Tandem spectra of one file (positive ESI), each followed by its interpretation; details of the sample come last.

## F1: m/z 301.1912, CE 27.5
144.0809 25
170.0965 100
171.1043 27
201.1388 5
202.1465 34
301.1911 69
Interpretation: Composition C18H25N2O2+; not identified further. Confidence 0.99.
Peak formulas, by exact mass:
  144.0809 C10H10N+
  170.0965 C12H12N+
  171.1043 C12H13N+•
  201.1388 C13H17N2+
  202.1465 C13H18N2+•
  301.1911 C18H25N2O2+ (precursor)

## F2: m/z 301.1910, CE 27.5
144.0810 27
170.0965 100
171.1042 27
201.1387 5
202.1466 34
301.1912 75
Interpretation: Composition C18H25N2O2+; not identified further. Confidence 0.99.
Peak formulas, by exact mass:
  144.0810 C10H10N+
  170.0965 C12H12N+
  171.1042 C12H13N+•
  201.1387 C13H17N2+
  202.1466 C13H18N2+•
  301.1912 C18H25N2O2+ (precursor)

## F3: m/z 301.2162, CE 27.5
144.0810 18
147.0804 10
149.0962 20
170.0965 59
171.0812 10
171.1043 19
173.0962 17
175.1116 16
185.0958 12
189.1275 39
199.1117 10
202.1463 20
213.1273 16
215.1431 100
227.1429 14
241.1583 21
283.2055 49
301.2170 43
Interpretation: Composition C20H29O2+; not identified further. Confidence 1.00.
Candidates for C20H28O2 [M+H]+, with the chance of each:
  Triptonoterpene, CC(C)c1ccc2c(c1O)CCC1C(C)(C)C(=O)CCC21C 0.10
  totaral, CC(C)c1c(O)ccc2c1CCC1C(C)(C=O)CCCC21C 0.07
  CC(C)c1cc2c(cc1O)C1(C)CCC(=O)C(C)(C)C1CC2 0.04
  other 0.79
Peak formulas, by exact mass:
  147.0804 C10H11O+
  149.0962 C10H13O+
  171.0812 C12H11O+
  173.0962 C12H13O+
  175.1116 C12H15O+
  185.0958 C13H13O+
  189.1275 C13H17O+
  199.1117 C14H15O+
  213.1273 C15H17O+ loss of C5H12O
  215.1431 C15H19O+ loss of C5H10O
  227.1429 C16H19O+ loss of C4H10O
  241.1583 C17H21O+ loss of C3H8O
  283.2055 C20H27O+ loss of H2O
  301.2170 C20H29O2+ (precursor)

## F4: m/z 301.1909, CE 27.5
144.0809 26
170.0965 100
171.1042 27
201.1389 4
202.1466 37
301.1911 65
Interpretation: Composition C18H25N2O2+; not identified further. Confidence 0.99.
Peak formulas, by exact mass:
  144.0809 C10H10N+
  170.0965 C12H12N+
  171.1042 C12H13N+•
  202.1466 C13H18N2+•
  301.1911 C18H25N2O2+ (precursor)

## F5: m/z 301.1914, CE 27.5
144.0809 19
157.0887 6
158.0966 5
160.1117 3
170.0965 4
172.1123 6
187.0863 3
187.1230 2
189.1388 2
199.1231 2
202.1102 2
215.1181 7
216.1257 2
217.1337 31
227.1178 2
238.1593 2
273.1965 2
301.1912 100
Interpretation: Ion C18H25N2O2+, likely [M+H]+ of C18H24N2O2; structure open. Confidence 0.93.
Peak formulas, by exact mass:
  144.0809 C10H10N+
  157.0887 C11H11N+•
  158.0966 C11H12N+
  160.1117 C11H14N+
  170.0965 C12H12N+
  172.1123 C12H14N+
  187.0863 C11H11N2O+
  187.1230 C12H15N2+
  189.1388 C12H17N2+
  199.1231 C13H15N2+
  215.1181 C13H15N2O+ loss of C5H10O
  217.1337 C13H17N2O+ loss of C5H8O
  227.1178 C14H15N2O+ loss of C4H10O
  238.1593 C17H20N+ loss of CH5NO2
  273.1965 C17H25N2O+ loss of CO
  301.1912 C18H25N2O2+ (precursor)

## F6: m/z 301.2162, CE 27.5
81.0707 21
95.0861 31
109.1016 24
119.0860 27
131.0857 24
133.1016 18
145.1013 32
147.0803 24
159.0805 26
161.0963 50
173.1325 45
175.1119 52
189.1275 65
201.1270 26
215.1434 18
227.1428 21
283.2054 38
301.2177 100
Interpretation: Composition C20H29O2+; not identified further. Confidence 1.00.
Peak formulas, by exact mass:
  81.0707 C6H9+
  95.0861 C7H11+
  109.1016 C8H13+
  119.0860 C9H11+
  131.0857 C10H11+
  133.1016 C10H13+
  145.1013 C11H13+
  147.0803 C10H11O+
  159.0805 C11H11O+
  161.0963 C11H13O+
  173.1325 C13H17+
  175.1119 C12H15O+
  189.1275 C13H17O+
  201.1270 C14H17O+
  215.1434 C15H19O+ loss of C5H10O
  227.1428 C16H19O+ loss of C4H10O
  283.2054 C20H27O+ loss of H2O
  301.2177 C20H29O2+ (precursor)

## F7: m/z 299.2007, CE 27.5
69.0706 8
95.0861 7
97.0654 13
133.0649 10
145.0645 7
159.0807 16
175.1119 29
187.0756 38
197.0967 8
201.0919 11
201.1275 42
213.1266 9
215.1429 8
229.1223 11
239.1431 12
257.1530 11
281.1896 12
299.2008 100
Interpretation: Composition C20H27O2+; not identified further. Confidence 1.00.
Peak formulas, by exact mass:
  69.0706 C5H9+
  95.0861 C7H11+
  97.0654 C6H9O+
  133.0649 C9H9O+
  145.0645 C10H9O+
  159.0807 C11H11O+
  175.1119 C12H15O+
  187.0756 C12H11O2+
  197.0967 C14H13O+
  201.0919 C13H13O2+ loss of C7H14
  201.1275 C14H17O+ loss of C6H10O
  215.1429 C15H19O+ loss of C5H8O
  229.1223 C15H17O2+ loss of C5H10
  239.1431 C17H19O+ loss of C3H8O
  281.1896 C20H25O+ loss of H2O
  299.2008 C20H27O2+ (precursor)

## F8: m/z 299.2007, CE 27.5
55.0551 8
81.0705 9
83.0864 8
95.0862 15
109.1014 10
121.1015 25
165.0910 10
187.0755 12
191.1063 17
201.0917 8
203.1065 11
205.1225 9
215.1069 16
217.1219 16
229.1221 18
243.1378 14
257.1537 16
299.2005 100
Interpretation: Composition C20H27O2+; not identified further. Confidence 1.00.
Candidates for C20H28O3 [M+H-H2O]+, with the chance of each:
  Taxodone, CC(C)C1=CC2=CC(O)C3C(C)(C)CCCC3(C)C2=C(O)C1=O 0.06
  20-deoxocarnosol, CC(C)c1cc2c(c(O)c1O)C13CCCC(C)(C)C1CC2OC3 0.04
  other 0.90
Peak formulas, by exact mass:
  55.0551 C4H7+
  81.0705 C6H9+
  83.0864 C6H11+
  95.0862 C7H11+
  109.1014 C8H13+
  121.1015 C9H13+
  165.0910 C10H13O2+
  187.0755 C12H11O2+
  191.1063 C12H15O2+
  201.0917 C13H13O2+ loss of C7H14
  203.1065 C13H15O2+ loss of C7H12
  205.1225 C13H17O2+ loss of C7H10
  215.1069 C14H15O2+ loss of C6H12
  217.1219 C14H17O2+ loss of C6H10
  229.1221 C15H17O2+ loss of C5H10
  243.1378 C16H19O2+ loss of C4H8
  257.1537 C17H21O2+ loss of C3H6
  299.2005 C20H27O2+ (precursor)

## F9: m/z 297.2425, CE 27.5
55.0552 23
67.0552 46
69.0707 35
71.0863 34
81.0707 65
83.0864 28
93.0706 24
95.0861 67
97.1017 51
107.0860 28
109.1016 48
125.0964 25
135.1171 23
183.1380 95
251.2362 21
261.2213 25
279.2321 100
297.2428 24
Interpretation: Composition C18H33O3+; not identified further. Confidence 1.00.
Peak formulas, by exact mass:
  55.0552 C4H7+
  67.0552 C5H7+
  69.0707 C5H9+
  71.0863 C5H11+
  81.0707 C6H9+
  83.0864 C6H11+
  93.0706 C7H9+
  95.0861 C7H11+
  97.1017 C7H13+
  107.0860 C8H11+
  109.1016 C8H13+
  125.0964 C8H13O+
  135.1171 C10H15+
  183.1380 C11H19O2+
  261.2213 C18H29O+ loss of 2 H2O
  279.2321 C18H31O2+ loss of H2O
  297.2428 C18H33O3+ (precursor)

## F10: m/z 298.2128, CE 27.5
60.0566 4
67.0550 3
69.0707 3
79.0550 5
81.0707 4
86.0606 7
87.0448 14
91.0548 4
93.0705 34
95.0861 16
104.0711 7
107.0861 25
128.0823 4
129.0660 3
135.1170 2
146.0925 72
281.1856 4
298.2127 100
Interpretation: Ion C15H28N3O3+, likely [M+H]+ of C15H27N3O3; structure open. Confidence 0.72.
Candidates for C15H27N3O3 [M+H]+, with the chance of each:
  CC(=O)CC(NC(=O)CCCC1CCCCC1)C(=O)NN 0.17
  other 0.83
Peak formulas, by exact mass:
  67.0550 C5H7+
  79.0550 C6H7+
  81.0707 C6H9+
  86.0606 C4H8NO+
  87.0448 C4H7O2+
  91.0548 C7H7+
  93.0705 C7H9+
  95.0861 C7H11+
  104.0711 C4H10NO2+
  107.0861 C8H11+
  128.0823 C5H10N3O+
  129.0660 C5H9N2O2+
  146.0925 C5H12N3O2+
  281.1856 C15H25N2O3+ loss of NH3
  298.2127 C15H28N3O3+ (precursor)

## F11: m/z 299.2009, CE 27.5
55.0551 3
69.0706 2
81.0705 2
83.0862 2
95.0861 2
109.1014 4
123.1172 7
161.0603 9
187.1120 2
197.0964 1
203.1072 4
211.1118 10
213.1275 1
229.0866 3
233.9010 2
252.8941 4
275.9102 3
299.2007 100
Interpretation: Composition C20H27O2+; not identified further. Confidence 0.99.
Peak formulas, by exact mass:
  55.0551 C4H7+
  69.0706 C5H9+
  81.0705 C6H9+
  83.0862 C6H11+
  95.0861 C7H11+
  109.1014 C8H13+
  123.1172 C9H15+
  161.0603 C10H9O2+
  187.1120 C13H15O+
  197.0964 C14H13O+
  203.1072 C13H15O2+ loss of C7H12
  211.1118 C15H15O+ loss of C5H12O
  213.1275 C15H17O+ loss of C5H10O
  299.2007 C20H27O2+ (precursor)

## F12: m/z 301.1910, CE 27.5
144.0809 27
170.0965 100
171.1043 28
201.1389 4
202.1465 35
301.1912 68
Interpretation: Composition C18H25N2O2+; not identified further. Confidence 0.99.
Peak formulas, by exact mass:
  144.0809 C10H10N+
  170.0965 C12H12N+
  171.1043 C12H13N+•
  201.1389 C13H17N2+
  202.1465 C13H18N2+•
  301.1912 C18H25N2O2+ (precursor)

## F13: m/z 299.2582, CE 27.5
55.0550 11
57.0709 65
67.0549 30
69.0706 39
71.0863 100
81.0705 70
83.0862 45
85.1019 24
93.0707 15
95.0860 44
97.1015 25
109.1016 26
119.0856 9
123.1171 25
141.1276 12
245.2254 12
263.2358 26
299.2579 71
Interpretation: Ion C18H35O3+, likely [M+H]+ of C18H34O3; structure open. Confidence 0.82.
Candidates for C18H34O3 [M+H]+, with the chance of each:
  9-Oxooctadecanoic acid, CCCCCCCCCC(=O)CCCCCCCC(=O)O 0.46
  10-Oxooctadecanoic acid, CCCCCCCCC(=O)CCCCCCCCC(=O)O 0.05
  FA 18:1+1O, CCCCCCCCC1OC1CCCCCCCC(=O)O 0.04
  other 0.45
Peak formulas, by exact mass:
  55.0550 C4H7+
  57.0709 C4H9+
  67.0549 C5H7+
  69.0706 C5H9+
  71.0863 C5H11+
  81.0705 C6H9+
  83.0862 C6H11+
  85.1019 C6H13+
  93.0707 C7H9+
  95.0860 C7H11+
  97.1015 C7H13+
  109.1016 C8H13+
  119.0856 C9H11+
  123.1171 C9H15+
  141.1276 C9H17O+
  299.2579 C18H35O3+ (precursor)

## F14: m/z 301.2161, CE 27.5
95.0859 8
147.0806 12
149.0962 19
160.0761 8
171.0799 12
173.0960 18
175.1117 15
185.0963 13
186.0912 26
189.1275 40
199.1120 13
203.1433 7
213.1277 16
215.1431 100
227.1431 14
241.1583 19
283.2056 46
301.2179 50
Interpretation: Composition C20H29O2+; not identified further. Confidence 1.00.
Peak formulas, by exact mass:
  95.0859 C7H11+
  147.0806 C10H11O+
  149.0962 C10H13O+
  171.0799 C12H11O+
  173.0960 C12H13O+
  175.1117 C12H15O+
  185.0963 C13H13O+
  189.1275 C13H17O+
  199.1120 C14H15O+
  203.1433 C14H19O+ loss of C6H10O
  213.1277 C15H17O+ loss of C5H12O
  215.1431 C15H19O+ loss of C5H10O
  227.1431 C16H19O+ loss of C4H10O
  241.1583 C17H21O+ loss of C3H8O
  283.2056 C20H27O+ loss of H2O
  301.2179 C20H29O2+ (precursor)

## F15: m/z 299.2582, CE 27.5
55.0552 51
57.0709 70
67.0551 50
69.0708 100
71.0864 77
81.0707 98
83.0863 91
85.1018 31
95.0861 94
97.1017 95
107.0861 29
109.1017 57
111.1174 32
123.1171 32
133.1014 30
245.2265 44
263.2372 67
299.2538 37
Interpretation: Composition C18H35O3+; not identified further. Confidence 1.00.
Peak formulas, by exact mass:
  55.0552 C4H7+
  57.0709 C4H9+
  67.0551 C5H7+
  69.0708 C5H9+
  71.0864 C5H11+
  81.0707 C6H9+
  83.0863 C6H11+
  85.1018 C6H13+
  95.0861 C7H11+
  97.1017 C7H13+
  107.0861 C8H11+
  109.1017 C8H13+
  111.1174 C8H15+
  123.1171 C9H15+
  133.1014 C10H13+
  245.2265 C18H29+ loss of 3 H2O
  263.2372 C18H31O+ loss of 2 H2O

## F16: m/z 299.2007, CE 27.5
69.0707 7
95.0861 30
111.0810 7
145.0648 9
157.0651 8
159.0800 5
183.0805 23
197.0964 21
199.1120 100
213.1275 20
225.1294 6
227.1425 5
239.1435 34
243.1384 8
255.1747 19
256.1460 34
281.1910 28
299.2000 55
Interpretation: Composition C20H27O2+; not identified further. Confidence 1.00.
Peak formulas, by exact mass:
  69.0707 C5H9+
  95.0861 C7H11+
  111.0810 C7H11O+
  145.0648 C10H9O+
  157.0651 C11H9O+
  159.0800 C11H11O+
  183.0805 C13H11O+
  197.0964 C14H13O+
  199.1120 C14H15O+
  213.1275 C15H17O+ loss of C5H10O
  227.1425 C16H19O+ loss of C4H8O
  239.1435 C17H19O+ loss of C3H8O
  243.1384 C16H19O2+ loss of C4H8
  255.1747 C18H23O+ loss of C2H4O
  256.1460 C17H20O2+•
  281.1910 C20H25O+ loss of H2O
  299.2000 C20H27O2+ (precursor)

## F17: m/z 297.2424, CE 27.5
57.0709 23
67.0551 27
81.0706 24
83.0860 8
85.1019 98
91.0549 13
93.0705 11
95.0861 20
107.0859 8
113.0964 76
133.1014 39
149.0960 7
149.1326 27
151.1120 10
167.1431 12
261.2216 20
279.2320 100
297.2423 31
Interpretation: Composition C18H33O3+; not identified further. Confidence 1.00.
Peak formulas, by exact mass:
  57.0709 C4H9+
  67.0551 C5H7+
  81.0706 C6H9+
  83.0860 C6H11+
  85.1019 C6H13+
  91.0549 C7H7+
  93.0705 C7H9+
  95.0861 C7H11+
  107.0859 C8H11+
  113.0964 C7H13O+
  133.1014 C10H13+
  149.0960 C10H13O+
  149.1326 C11H17+
  151.1120 C10H15O+
  167.1431 C11H19O+
  261.2216 C18H29O+ loss of 2 H2O
  279.2320 C18H31O2+ loss of H2O
  297.2423 C18H33O3+ (precursor)

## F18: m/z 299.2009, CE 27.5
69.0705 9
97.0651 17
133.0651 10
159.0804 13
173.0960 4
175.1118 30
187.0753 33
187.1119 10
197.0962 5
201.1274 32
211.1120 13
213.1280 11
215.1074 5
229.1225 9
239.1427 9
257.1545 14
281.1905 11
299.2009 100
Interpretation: Composition C20H27O2+; not identified further. Confidence 1.00.
Peak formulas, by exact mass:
  69.0705 C5H9+
  97.0651 C6H9O+
  133.0651 C9H9O+
  159.0804 C11H11O+
  173.0960 C12H13O+
  175.1118 C12H15O+
  187.0753 C12H11O2+
  187.1119 C13H15O+
  197.0962 C14H13O+
  201.1274 C14H17O+ loss of C6H10O
  211.1120 C15H15O+ loss of C5H12O
  213.1280 C15H17O+ loss of C5H10O
  215.1074 C14H15O2+ loss of C6H12
  229.1225 C15H17O2+ loss of C5H10
  239.1427 C17H19O+ loss of C3H8O
  257.1545 C17H21O2+ loss of C3H6
  281.1905 C20H25O+ loss of H2O
  299.2009 C20H27O2+ (precursor)

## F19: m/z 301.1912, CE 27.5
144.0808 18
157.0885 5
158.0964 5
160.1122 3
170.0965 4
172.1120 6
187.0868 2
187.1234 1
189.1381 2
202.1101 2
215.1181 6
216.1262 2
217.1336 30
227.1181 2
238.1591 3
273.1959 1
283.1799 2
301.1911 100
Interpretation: Ion C18H25N2O2+, likely [M+H]+ of C18H24N2O2; structure open. Confidence 0.93.
Peak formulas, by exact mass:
  144.0808 C10H10N+
  157.0885 C11H11N+•
  158.0964 C11H12N+
  160.1122 C11H14N+
  170.0965 C12H12N+
  172.1120 C12H14N+
  187.0868 C11H11N2O+
  187.1234 C12H15N2+
  189.1381 C12H17N2+
  215.1181 C13H15N2O+ loss of C5H10O
  217.1336 C13H17N2O+ loss of C5H8O
  227.1181 C14H15N2O+ loss of C4H10O
  238.1591 C17H20N+ loss of CH5NO2
  273.1959 C17H25N2O+ loss of CO
  301.1911 C18H25N2O2+ (precursor)

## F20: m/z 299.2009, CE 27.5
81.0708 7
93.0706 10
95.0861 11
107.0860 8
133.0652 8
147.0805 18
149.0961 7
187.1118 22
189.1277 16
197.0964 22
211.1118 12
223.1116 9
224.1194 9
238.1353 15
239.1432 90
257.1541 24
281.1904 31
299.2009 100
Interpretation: Composition C20H27O2+; not identified further. Confidence 1.00.
Peak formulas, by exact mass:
  81.0708 C6H9+
  93.0706 C7H9+
  95.0861 C7H11+
  107.0860 C8H11+
  133.0652 C9H9O+
  147.0805 C10H11O+
  149.0961 C10H13O+
  187.1118 C13H15O+
  189.1277 C13H17O+
  197.0964 C14H13O+
  211.1118 C15H15O+ loss of C5H12O
  224.1194 C16H16O+•
  238.1353 C17H18O+•
  239.1432 C17H19O+ loss of C3H8O
  257.1541 C17H21O2+ loss of C3H6
  281.1904 C20H25O+ loss of H2O
  299.2009 C20H27O2+ (precursor)

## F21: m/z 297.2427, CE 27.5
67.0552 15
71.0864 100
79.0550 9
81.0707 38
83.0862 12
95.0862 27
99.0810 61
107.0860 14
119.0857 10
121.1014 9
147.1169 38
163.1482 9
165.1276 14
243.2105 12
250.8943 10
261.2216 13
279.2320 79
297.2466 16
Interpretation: Composition C18H33O3+; not identified further. Confidence 1.00.
Peak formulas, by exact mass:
  67.0552 C5H7+
  71.0864 C5H11+
  79.0550 C6H7+
  81.0707 C6H9+
  83.0862 C6H11+
  95.0862 C7H11+
  99.0810 C6H11O+
  107.0860 C8H11+
  119.0857 C9H11+
  121.1014 C9H13+
  147.1169 C11H15+
  163.1482 C12H19+
  165.1276 C11H17O+
  243.2105 C18H27+ loss of 3 H2O
  261.2216 C18H29O+ loss of 2 H2O
  279.2320 C18H31O2+ loss of H2O

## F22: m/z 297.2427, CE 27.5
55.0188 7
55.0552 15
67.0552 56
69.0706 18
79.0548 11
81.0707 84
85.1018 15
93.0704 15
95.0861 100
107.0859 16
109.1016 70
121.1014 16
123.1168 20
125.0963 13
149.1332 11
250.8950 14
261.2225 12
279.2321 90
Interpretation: Composition C18H33O3+; not identified further. Confidence 1.00.
Peak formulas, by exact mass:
  55.0188 C3H3O+
  55.0552 C4H7+
  67.0552 C5H7+
  69.0706 C5H9+
  79.0548 C6H7+
  81.0707 C6H9+
  85.1018 C6H13+
  93.0704 C7H9+
  95.0861 C7H11+
  107.0859 C8H11+
  109.1016 C8H13+
  121.1014 C9H13+
  123.1168 C9H15+
  125.0963 C8H13O+
  149.1332 C11H17+
  261.2225 C18H29O+ loss of 2 H2O
  279.2321 C18H31O2+ loss of H2O

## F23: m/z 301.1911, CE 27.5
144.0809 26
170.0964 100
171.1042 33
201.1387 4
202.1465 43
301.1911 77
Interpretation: Composition C18H25N2O2+; not identified further. Confidence 0.99.
Peak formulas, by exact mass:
  144.0809 C10H10N+
  170.0964 C12H12N+
  171.1042 C12H13N+•
  201.1387 C13H17N2+
  202.1465 C13H18N2+•
  301.1911 C18H25N2O2+ (precursor)

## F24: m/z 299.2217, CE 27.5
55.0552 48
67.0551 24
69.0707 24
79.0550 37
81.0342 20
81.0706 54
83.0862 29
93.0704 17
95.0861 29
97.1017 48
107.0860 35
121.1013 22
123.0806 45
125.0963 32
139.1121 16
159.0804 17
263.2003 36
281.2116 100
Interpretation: Composition C17H31O4+; not identified further. Confidence 0.99.
Peak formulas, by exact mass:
  55.0552 C4H7+
  67.0551 C5H7+
  69.0707 C5H9+
  79.0550 C6H7+
  81.0342 C5H5O+
  81.0706 C6H9+
  83.0862 C6H11+
  93.0704 C7H9+
  95.0861 C7H11+
  97.1017 C7H13+
  107.0860 C8H11+
  121.1013 C9H13+
  123.0806 C8H11O+
  125.0963 C8H13O+
  139.1121 C9H15O+
  159.0804 C11H11O+
  263.2003 C17H27O2+ loss of 2 H2O
  281.2116 C17H29O3+ loss of H2O

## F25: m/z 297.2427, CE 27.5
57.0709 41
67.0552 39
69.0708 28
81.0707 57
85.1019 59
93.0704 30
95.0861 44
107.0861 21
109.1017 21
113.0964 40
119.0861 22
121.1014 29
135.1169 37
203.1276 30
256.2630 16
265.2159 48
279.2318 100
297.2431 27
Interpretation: Composition C18H33O3+; not identified further. Confidence 1.00.
Peak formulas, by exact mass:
  57.0709 C4H9+
  67.0552 C5H7+
  69.0708 C5H9+
  81.0707 C6H9+
  85.1019 C6H13+
  93.0704 C7H9+
  95.0861 C7H11+
  107.0861 C8H11+
  109.1017 C8H13+
  113.0964 C7H13O+
  119.0861 C9H11+
  121.1014 C9H13+
  135.1169 C10H15+
  265.2159 C17H29O2+ loss of CH4O
  279.2318 C18H31O2+ loss of H2O
  297.2431 C18H33O3+ (precursor)

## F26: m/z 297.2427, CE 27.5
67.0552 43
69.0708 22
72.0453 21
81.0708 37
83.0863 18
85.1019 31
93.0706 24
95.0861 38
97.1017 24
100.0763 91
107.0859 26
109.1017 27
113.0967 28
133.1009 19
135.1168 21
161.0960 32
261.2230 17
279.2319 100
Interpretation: Composition C18H33O3+; not identified further. Confidence 1.00.
Peak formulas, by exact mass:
  67.0552 C5H7+
  69.0708 C5H9+
  81.0708 C6H9+
  83.0863 C6H11+
  85.1019 C6H13+
  93.0706 C7H9+
  95.0861 C7H11+
  97.1017 C7H13+
  107.0859 C8H11+
  109.1017 C8H13+
  113.0967 C7H13O+
  133.1009 C10H13+
  135.1168 C10H15+
  161.0960 C11H13O+
  279.2319 C18H31O2+ loss of H2O

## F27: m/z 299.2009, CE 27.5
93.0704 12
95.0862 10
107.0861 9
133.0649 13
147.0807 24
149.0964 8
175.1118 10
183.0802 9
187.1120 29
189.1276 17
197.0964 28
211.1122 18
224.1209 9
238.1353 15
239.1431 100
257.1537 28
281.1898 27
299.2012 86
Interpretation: Composition C20H27O2+; not identified further. Confidence 1.00.
Peak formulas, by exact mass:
  93.0704 C7H9+
  95.0862 C7H11+
  107.0861 C8H11+
  133.0649 C9H9O+
  147.0807 C10H11O+
  149.0964 C10H13O+
  175.1118 C12H15O+
  183.0802 C13H11O+
  187.1120 C13H15O+
  189.1276 C13H17O+
  197.0964 C14H13O+
  211.1122 C15H15O+ loss of C5H12O
  238.1353 C17H18O+•
  239.1431 C17H19O+ loss of C3H8O
  257.1537 C17H21O2+ loss of C3H6
  281.1898 C20H25O+ loss of H2O
  299.2012 C20H27O2+ (precursor)

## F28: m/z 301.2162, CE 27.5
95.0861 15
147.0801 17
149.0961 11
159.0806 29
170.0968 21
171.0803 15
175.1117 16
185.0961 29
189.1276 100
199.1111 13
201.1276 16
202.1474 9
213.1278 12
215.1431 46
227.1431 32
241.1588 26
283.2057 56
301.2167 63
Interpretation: Composition C20H29O2+; not identified further. Confidence 1.00.
Candidates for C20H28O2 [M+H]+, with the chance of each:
  Triptonoterpene, CC(C)c1ccc2c(c1O)CCC1C(C)(C)C(=O)CCC21C 0.10
  totaral, CC(C)c1c(O)ccc2c1CCC1C(C)(C=O)CCCC21C 0.07
  CC(C)c1cc2c(cc1O)C1(C)CCC(=O)C(C)(C)C1CC2 0.04
  other 0.79
Peak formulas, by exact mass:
  95.0861 C7H11+
  147.0801 C10H11O+
  149.0961 C10H13O+
  159.0806 C11H11O+
  171.0803 C12H11O+
  175.1117 C12H15O+
  185.0961 C13H13O+
  189.1276 C13H17O+
  201.1276 C14H17O+
  213.1278 C15H17O+ loss of C5H12O
  215.1431 C15H19O+ loss of C5H10O
  227.1431 C16H19O+ loss of C4H10O
  241.1588 C17H21O+ loss of C3H8O
  283.2057 C20H27O+ loss of H2O
  301.2167 C20H29O2+ (precursor)

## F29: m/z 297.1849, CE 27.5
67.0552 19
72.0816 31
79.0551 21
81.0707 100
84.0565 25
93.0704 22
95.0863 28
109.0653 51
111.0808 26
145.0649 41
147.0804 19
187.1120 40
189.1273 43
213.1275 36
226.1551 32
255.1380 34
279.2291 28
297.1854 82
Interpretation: Composition C20H25O2+; not identified further. Confidence 0.95.
Peak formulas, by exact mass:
  67.0552 C5H7+
  79.0551 C6H7+
  81.0707 C6H9+
  93.0704 C7H9+
  95.0863 C7H11+
  109.0653 C7H9O+
  111.0808 C7H11O+
  145.0649 C10H9O+
  147.0804 C10H11O+
  187.1120 C13H15O+
  189.1273 C13H17O+
  213.1275 C15H17O+ loss of C5H8O
  255.1380 C17H19O2+ loss of C3H6
  297.1854 C20H25O2+ (precursor)

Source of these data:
Study organism: Selaginella moellendorffii
MS platform: Q Exactive
Dataset: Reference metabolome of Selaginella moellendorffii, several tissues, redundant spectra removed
